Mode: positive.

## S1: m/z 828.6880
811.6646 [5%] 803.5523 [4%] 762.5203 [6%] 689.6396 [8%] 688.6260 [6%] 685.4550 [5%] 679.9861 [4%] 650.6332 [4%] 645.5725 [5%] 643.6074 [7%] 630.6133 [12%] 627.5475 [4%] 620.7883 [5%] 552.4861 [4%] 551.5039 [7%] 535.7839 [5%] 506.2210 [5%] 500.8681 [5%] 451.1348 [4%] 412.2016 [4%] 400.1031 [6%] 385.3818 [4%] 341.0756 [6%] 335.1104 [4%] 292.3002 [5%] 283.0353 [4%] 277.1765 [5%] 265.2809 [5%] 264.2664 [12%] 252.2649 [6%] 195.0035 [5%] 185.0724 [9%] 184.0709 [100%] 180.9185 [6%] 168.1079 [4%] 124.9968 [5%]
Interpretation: [M+H]+ of PC O-40:2, C48H94NO7P (rule-based lipid annotation). tR 457 s.
Assigned peaks: 195.0035 = C5H8O6P+; 264.2664 = C18H34N+; 277.1765 = C17H25O3+; 292.3002 = C20H38N+; 385.3818 = C28H49+; 551.5039 = C35H67O4+; 627.5475 = C38H76O4P+

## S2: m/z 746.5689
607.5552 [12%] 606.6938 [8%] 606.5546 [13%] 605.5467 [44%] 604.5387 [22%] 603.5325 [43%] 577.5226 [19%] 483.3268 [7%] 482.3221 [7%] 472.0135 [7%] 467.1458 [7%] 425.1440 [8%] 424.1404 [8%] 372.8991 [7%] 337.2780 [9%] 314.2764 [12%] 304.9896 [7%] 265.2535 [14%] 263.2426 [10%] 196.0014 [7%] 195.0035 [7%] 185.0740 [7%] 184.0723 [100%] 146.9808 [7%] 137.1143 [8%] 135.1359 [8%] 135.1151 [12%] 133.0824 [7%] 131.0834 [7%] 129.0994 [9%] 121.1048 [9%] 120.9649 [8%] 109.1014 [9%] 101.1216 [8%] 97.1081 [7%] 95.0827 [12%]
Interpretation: Composition C41H81NO8P+; not identified further. Likely class: Glycerophospholipids. tR 467 s.
Assigned peaks: 109.1014 = C8H13+; 135.1151 = C10H15+; 195.0035 = C5H8O6P+; 265.2535 = C18H33O+; 482.3221 = C23H49NO7P+; 603.5325 = C39H71O4+; 604.5387 = C35H75NO4P+; 605.5467 = C39H73O4+; 606.5546 = C35H77NO4P+

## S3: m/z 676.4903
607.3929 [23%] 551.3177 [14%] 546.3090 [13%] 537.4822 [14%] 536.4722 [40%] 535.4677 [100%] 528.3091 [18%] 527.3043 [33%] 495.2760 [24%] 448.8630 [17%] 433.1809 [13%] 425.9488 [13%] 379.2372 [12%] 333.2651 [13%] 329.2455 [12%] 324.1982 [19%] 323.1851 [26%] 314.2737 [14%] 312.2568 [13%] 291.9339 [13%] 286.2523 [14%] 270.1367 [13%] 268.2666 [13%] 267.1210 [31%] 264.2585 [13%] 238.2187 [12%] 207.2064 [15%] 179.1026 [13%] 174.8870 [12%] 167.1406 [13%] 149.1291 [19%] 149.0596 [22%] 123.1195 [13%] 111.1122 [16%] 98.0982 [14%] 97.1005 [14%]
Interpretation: [M+H]+ of PE 31:1, C36H70NO8P (rule-based lipid annotation). Sum composition; the individual chains are not resolved. tR 509 s.
Assigned peaks: 97.1005 = C7H13+; 149.0596 = C9H9O2+; 267.1210 = C14H19O5+; 286.2523 = C20H32N+; 323.1851 = C18H27O5+; 329.2455 = C22H33O2+; 535.4677 = C34H63O4+

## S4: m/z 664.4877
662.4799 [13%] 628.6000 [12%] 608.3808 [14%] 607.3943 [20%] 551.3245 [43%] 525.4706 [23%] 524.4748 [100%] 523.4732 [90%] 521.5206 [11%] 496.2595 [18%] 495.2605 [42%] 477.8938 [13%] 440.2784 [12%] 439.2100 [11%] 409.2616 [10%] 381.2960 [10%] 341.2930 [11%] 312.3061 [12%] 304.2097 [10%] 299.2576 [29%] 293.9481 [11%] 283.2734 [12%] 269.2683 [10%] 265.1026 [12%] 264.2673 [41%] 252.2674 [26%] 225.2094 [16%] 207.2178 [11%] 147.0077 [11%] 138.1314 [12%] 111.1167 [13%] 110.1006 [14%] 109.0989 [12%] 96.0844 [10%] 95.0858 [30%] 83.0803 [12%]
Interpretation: [M+H]+ of PE 30:0, C35H70NO8P (rule-based lipid annotation). tR 552 s.
Assigned peaks: 95.0858 = C7H11+; 111.1167 = C8H15+; 252.2674 = C17H34N+; 264.2673 = C18H34N+; 299.2576 = C18H35O3+; 304.2097 = C15H30NO5+; 381.2960 = C23H41O4+; 440.2784 = C20H43NO7P+; 523.4732 = C33H63O4+

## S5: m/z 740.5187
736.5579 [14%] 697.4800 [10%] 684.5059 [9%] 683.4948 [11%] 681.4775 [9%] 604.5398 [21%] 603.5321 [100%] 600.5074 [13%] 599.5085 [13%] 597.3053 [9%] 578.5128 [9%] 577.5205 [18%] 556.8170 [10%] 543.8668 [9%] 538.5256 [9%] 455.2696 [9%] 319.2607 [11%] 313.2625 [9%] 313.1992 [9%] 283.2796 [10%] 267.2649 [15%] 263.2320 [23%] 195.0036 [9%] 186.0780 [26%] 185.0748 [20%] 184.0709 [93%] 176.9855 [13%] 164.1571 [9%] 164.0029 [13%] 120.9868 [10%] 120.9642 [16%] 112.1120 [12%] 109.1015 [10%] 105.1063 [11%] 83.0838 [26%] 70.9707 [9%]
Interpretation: Best ion formula, uncertain: C41H75NO8P+. Likely class: Glycerophospholipids. tR 570 s.
Assigned peaks: 109.1015 = C8H13+; 112.1120 = C7H14N+; 195.0036 = C5H8O6P+; 313.1992 = C17H29O5+; 319.2607 = C21H35O2+; 578.5128 = C36H68NO4+; 600.5074 = C35H71NO4P+; 603.5321 = C39H71O4+; 681.4775 = C39H70O7P+; 683.4948 = C39H72O7P+; 697.4800 = C39H70O8P+

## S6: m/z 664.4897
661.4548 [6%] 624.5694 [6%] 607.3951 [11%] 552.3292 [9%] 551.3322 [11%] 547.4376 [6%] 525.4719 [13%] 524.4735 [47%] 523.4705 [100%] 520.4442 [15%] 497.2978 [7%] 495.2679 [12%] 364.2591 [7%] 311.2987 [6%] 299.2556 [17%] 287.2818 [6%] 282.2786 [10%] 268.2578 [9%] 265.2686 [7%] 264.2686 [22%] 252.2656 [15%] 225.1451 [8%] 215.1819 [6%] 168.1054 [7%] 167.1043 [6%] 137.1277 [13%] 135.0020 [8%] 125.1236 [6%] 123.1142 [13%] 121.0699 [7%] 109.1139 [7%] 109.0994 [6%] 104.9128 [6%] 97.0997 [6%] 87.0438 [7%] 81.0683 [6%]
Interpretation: Level 3: PE 30:0 | C35H70NO8P | [M+H]+. Sum composition; the individual chains are not resolved. tR 592 s.
Assigned peaks: 81.0683 = C6H9+; 87.0438 = C4H7O2+; 97.0997 = C7H13+; 252.2656 = C17H34N+; 264.2686 = C18H34N+; 282.2786 = C18H36NO+; 299.2556 = C18H35O3+; 520.4442 = C29H63NO4P+; 523.4705 = C33H63O4+; 547.4376 = C34H59O5+

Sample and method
Species named by the depositors: Homo sapiens
Instrument: maXis
Preparation in this study: Sputum-derived communities cultured in tubes, sectioned by depth, extracted with solvent; LC-MS/MS on a Bruker maXis.
Material: sputum culture section
Treatment: tobramycin
Study: 3D WinCF Tubes
Keywords: cystic fibrosis
